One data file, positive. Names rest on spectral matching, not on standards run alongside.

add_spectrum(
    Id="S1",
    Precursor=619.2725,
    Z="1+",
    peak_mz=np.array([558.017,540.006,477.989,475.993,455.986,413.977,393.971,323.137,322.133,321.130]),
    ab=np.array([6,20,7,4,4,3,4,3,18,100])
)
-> Composition C30H44NaO12+; not identified further. Confidence 0.91. It comes off at 3.1 min.
Fragment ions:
321.130 = C15H22NaO6+

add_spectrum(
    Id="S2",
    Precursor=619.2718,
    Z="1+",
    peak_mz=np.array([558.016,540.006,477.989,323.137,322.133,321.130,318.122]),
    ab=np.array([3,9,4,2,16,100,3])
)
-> Composition C30H44NaO12+; not identified further. Confidence 0.91. It comes off at 3.2 min.
Fragment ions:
321.130 = C15H22NaO6+

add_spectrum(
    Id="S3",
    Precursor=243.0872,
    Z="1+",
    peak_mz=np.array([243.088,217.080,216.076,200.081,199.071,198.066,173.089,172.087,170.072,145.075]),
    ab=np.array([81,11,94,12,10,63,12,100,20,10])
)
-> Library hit: lumichrome; C12H10N4O2; [M+H]+; Cc1cc2nc3[nH]c(=O)[nH]c(=O)c3nc2cc1C. It comes off at 3.3 min.
Fragment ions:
243.088 = precursor
216.076 = C11H10N3O2+ (loss of HCN)
200.081 = C11H10N3O+ (loss of HNCO)
198.066 = C11H8N3O+ (loss of CH3NO)
172.087 = C10H10N3+ (loss of C2HNO2)
170.072 = C10H8N3+ (loss of C2H3NO2)

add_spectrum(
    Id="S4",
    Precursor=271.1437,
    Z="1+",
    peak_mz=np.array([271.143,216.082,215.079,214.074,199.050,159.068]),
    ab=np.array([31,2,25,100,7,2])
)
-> Level 2: Quinolactacin A | C16H18N2O2 | [M+H]+ | CCC(C)C1NC(=O)c2c1n(C)c1ccccc1c2=O. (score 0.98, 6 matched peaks). It comes off at 3.4 min.
Fragment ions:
271.143 = precursor
214.074 = C12H10N2O2+•
199.050 = C11H7N2O2+ (loss of C5H12)

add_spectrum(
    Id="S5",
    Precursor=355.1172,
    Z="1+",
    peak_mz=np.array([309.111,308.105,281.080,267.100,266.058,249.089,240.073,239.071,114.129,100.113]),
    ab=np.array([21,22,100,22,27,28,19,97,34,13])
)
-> Likely formula C20H18O6 ([M+H]+, ion C20H19O6+). Confidence 0.95. It comes off at 3.7 min.
Possible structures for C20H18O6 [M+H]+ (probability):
Viridiol, COC1C(O)c2coc3c2C(C)(c2ccc4c(c2C3=O)CCC4=O)C1O: 0.38
B-norviridiol lactone, COC1C(O)c2coc(=O)c3c2C(C)(c2ccc4c(c2-3)CCC4=O)C1O: 0.06
other: 0.56
Fragment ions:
308.105 = C19H16O4+•
281.080 = C17H13O4+ (loss of C3H6O2)
266.058 = C16H10O4+•
239.071 = C15H11O3+

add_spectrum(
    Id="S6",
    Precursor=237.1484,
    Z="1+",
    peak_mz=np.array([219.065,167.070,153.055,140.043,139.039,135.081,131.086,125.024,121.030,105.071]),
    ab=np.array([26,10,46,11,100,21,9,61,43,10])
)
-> Likely formula C14H20O3 ([M+H]+, ion C14H21O3+). Confidence 0.96. It comes off at 3.9 min.
Possible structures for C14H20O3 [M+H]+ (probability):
3-[(E)-dec-1-enyl]furan-2,5-dione, CCCCCCCCC=CC1=CC(=O)OC1=O: 0.19
3-(8-methylnon-1-enyl)furan-2,5-dione, CC(C)CCCCCC=CC1=CC(=O)OC1=O: 0.04
other: 0.77
Fragment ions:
167.070 = C9H11O3+ (loss of C5H10)
153.055 = C8H9O3+ (loss of C6H12)
139.039 = C7H7O3+ (loss of C7H14)
135.081 = C9H11O+
131.086 = C10H11+
125.024 = C6H5O3+
121.030 = C7H5O2+

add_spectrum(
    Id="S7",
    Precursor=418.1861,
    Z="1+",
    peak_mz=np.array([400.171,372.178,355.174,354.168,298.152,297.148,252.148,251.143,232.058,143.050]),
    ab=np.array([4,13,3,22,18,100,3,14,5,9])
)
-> Composition C22H28NO7+; not identified further. Confidence 0.97. It comes off at 3.9 min.
Fragment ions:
354.168 = C18H26O7+•
297.148 = C19H21O3+
251.143 = C18H19O+
143.050 = C10H7O+

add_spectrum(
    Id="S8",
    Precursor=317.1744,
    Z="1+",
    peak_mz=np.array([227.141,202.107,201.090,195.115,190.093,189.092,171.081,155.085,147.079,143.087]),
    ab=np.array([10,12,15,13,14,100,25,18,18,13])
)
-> Composition C19H25O4+; not identified further. Confidence 0.99. It comes off at 4.4 min.
Fragment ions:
189.092 = C12H13O2+
171.081 = C12H11O+

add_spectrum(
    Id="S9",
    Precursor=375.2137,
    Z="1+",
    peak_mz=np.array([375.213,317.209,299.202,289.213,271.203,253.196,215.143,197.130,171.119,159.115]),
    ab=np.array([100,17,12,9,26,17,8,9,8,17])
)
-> Composition C20H32NaO5+; not identified further. Likely class: Prenol lipids. Confidence 0.98. It comes off at 4.5 min.
Fragment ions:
375.213 = precursor
317.209 = C18H30NaO3+ (loss of C2H2O2)
299.202 = C20H27O2+ (loss of H5NaO3)
289.213 = C17H30NaO2+ (loss of C3H2O3)
271.203 = C17H28NaO+
253.196 = C19H25+
215.143 = C15H19O+

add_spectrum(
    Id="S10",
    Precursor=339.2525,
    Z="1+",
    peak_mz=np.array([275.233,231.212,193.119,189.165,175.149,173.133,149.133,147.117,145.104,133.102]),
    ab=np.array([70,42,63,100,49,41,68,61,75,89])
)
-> Composition C20H35O4+; not identified further. Confidence 0.97. It comes off at 4.6 min.
Fragment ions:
231.212 = C17H27+
189.165 = C14H21+
175.149 = C13H19+
173.133 = C13H17+
149.133 = C11H17+
147.117 = C11H15+
133.102 = C10H13+

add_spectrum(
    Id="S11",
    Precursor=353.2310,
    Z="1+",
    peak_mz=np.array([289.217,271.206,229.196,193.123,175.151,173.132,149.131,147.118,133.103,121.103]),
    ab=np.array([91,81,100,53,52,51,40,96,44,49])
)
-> Likely formula C20H32O5 ([M+H]+, ion C20H33O5+). Confidence 0.98. It comes off at 4.7 min.
Fragment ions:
289.217 = C19H29O2+ (loss of CH2O2 + H2O)
271.206 = C19H27O+ (loss of CH6O4)
229.196 = C17H25+
193.123 = C12H17O2+
173.132 = C13H17+
147.118 = C11H15+

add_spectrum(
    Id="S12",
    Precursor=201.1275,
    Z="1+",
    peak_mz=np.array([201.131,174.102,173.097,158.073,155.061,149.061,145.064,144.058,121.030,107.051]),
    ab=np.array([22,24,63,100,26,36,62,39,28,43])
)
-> Composition C14H17O+; not identified further. Confidence 0.94. It comes off at 5.4 min.
Fragment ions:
173.097 = C12H13O+ (loss of C2H4)
158.073 = C11H10O+•
145.064 = C10H9O+ (loss of C4H8)
144.058 = C10H8O+•

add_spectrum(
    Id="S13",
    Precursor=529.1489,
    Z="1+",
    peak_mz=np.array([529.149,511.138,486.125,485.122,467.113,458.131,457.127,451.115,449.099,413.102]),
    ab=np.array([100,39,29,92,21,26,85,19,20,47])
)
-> Likely formula C30H24O9 ([M+H]+, ion C30H25O9+). Confidence 0.93. It comes off at 5.5 min.
Possible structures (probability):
Chrysoaphin-sl-1, CC1OC(C)C2OC3=CC(=O)c4c(O)c5c6c7c8c9c(c(O)c1c2c9c3c47)C(=O)CC8(O)OC6C(C)OC5C as [M+H]+: 0.26
xanthoaphin, CC1OC(C)C2OC3(O)CC(=O)c4c(O)c5c6c7c8c9c(c(O)c1c2c9c3c47)C(=O)CC8(O)OC6C(C)OC5C as [M+H-H2O]+: 0.12
other: 0.62
Fragment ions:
529.149 = precursor
511.138 = C30H23O8+ (loss of H2O)
485.122 = C28H21O8+ (loss of C2H4O)
467.113 = C28H19O7+ (loss of C2H6O2)
457.127 = C27H21O7+ (loss of C3H4O2)
413.102 = C25H17O6+

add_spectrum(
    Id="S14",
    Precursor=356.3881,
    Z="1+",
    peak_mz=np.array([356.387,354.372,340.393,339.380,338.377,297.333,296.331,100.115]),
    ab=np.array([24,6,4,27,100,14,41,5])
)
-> Likely formula C23H49NO ([M+H]+, ion C23H50NO+). Confidence 0.94. It comes off at 7.1 min.
Fragment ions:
356.387 = precursor
338.377 = C23H48N+ (loss of H2O)
296.331 = C20H42N+ (loss of C3H8O)

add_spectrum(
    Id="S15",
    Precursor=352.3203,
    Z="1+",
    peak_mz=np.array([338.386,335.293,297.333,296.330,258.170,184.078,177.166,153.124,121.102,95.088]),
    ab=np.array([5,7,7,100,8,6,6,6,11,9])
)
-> Composition C22H42NO2+; not identified further. Confidence 0.94. It comes off at 7.1 min.
Fragment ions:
296.330 = C20H42N+ (loss of C2O2)
121.102 = C9H13+

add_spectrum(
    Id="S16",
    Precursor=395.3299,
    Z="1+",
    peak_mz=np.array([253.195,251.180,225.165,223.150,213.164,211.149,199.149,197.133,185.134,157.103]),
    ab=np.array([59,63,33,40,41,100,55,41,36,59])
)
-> Composition C28H43O+; not identified further. Likely class: Steroids and steroid derivatives. Confidence 1.00. It comes off at 7.2 min.
Fragment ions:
253.195 = C19H25+
251.180 = C19H23+
225.165 = C17H21+
213.164 = C16H21+
211.149 = C16H19+
199.149 = C15H19+
197.133 = C15H17+

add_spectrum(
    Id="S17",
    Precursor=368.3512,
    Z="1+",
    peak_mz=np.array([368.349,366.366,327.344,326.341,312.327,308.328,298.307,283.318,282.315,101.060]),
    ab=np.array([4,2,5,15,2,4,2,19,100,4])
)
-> Composition C23H46NO2+; not identified further. Confidence 0.99. It comes off at 9.0 min.
Fragment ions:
368.349 = precursor
326.341 = C21H44NO+ (loss of C2H2O)
282.315 = C19H40N+ (loss of C4H6O2)
101.060 = C5H9O2+

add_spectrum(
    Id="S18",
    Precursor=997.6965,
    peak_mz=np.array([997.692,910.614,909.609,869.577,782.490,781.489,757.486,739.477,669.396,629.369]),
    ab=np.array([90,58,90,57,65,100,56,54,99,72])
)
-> No confident match or formula. It comes off at 9.2 min.

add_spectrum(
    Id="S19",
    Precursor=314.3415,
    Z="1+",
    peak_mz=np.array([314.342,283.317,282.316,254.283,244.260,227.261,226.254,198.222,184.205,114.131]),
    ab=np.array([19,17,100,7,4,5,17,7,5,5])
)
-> Likely formula C20H43NO ([M+H]+, ion C20H44NO+). Confidence 0.91. It comes off at 9.7 min.
Fragment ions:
314.342 = precursor
282.316 = C19H40N+ (loss of CH4O)
254.283 = C17H36N+ (loss of C3H8O)
226.254 = C15H32N+ (loss of C5H12O)
198.222 = C13H28N+
184.205 = C12H26N+

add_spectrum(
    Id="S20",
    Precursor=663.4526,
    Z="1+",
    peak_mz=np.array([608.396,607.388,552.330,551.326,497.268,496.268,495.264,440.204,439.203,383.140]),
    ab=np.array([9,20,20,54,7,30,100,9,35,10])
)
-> [M+H]+, C42H63O4P, CC(C)(C)c1ccc(OP(=O)(Oc2ccc(C(C)(C)C)cc2C(C)(C)C)Oc2ccc(C(C)(C)C)cc2C(C)(C)C)c(C(C)(C)C)c1, Tris(2,4-di-tert-butylphenyl)phosphate [level 2]. It comes off at 10.2 min.
Fragment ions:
551.326 = C34H48O4P+
495.264 = C30H40O4P+
439.203 = C26H32O4P+
383.140 = C22H24O4P+

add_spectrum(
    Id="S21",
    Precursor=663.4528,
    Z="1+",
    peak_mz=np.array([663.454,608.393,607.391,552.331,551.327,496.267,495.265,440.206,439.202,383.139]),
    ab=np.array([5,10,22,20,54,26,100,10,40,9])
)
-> Putatively Tris(2,4-di-tert-butylphenyl)phosphate (C42H63O4P, [M+H]+): CC(C)(C)c1ccc(OP(=O)(Oc2ccc(C(C)(C)C)cc2C(C)(C)C)Oc2ccc(C(C)(C)C)cc2C(C)(C)C)c(C(C)(C)C)c1. It comes off at 10.2 min.
Fragment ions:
663.454 = precursor
607.391 = C38H56O4P+ (loss of C4H8)
551.327 = C34H48O4P+
495.265 = C30H40O4P+
439.202 = C26H32O4P+

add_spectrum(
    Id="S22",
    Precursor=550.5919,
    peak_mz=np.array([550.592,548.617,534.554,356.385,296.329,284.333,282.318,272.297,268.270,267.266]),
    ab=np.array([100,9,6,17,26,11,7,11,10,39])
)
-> Unassigned. It comes off at 10.5 min.

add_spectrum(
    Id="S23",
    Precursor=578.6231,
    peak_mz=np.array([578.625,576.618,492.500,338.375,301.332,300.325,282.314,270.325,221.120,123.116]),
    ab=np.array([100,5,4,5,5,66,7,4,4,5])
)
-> No annotation. It comes off at 11.3 min.

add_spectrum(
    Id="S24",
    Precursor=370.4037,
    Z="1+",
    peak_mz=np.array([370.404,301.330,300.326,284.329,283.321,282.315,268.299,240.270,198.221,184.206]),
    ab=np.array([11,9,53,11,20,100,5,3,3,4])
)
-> Composition C24H52NO+; not identified further. Confidence 0.99. It comes off at 11.3 min.
Fragment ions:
370.404 = precursor
300.326 = C19H42NO+ (loss of C5H10)
282.315 = C19H40N+ (loss of C5H12O)
268.299 = C18H38N+

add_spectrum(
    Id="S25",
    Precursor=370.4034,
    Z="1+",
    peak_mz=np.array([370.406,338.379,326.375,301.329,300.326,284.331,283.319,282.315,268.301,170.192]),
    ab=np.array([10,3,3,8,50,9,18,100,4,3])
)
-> Composition C24H52NO+; not identified further. Confidence 0.99. It comes off at 11.4 min.
Fragment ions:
370.406 = precursor
300.326 = C19H42NO+ (loss of C5H10)
284.331 = C19H42N+ (loss of C5H10O)
282.315 = C19H40N+ (loss of C5H12O)
268.301 = C18H38N+

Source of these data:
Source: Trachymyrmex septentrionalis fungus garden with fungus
Instrument: maXis
Strain: JKS1884
Material: fungus garden
Extract: dichloromethane-methanol 2:1
Method: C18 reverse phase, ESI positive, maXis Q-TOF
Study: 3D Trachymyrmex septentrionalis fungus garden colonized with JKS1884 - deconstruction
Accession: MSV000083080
